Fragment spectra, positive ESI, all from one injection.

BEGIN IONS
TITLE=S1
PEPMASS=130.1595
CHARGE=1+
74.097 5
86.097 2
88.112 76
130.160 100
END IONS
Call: The ion is C8H20N+. Retention 3.4 min. Energy setting: 30.

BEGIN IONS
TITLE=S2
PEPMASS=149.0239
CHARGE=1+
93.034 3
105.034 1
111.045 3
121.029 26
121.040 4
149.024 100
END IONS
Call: The ion is C8H5O3+. Possibly formed in the source. Retention 3.4 min. Energy setting: 30.

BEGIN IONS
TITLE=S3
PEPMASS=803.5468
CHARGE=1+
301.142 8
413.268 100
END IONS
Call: The ion is C48H76NaO8+. Retention 3.4 min. Energy setting: 30.

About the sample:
Organism: Homo sapiens
MS platform: Thermo Q Exactive Plus Orbitrap
Study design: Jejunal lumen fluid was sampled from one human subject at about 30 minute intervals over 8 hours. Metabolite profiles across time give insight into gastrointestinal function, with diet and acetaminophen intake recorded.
Run details: time: time point 13; material: jejunum lumen supernatant; method: CSH, positive mode; factor: Time point 13
Dataset: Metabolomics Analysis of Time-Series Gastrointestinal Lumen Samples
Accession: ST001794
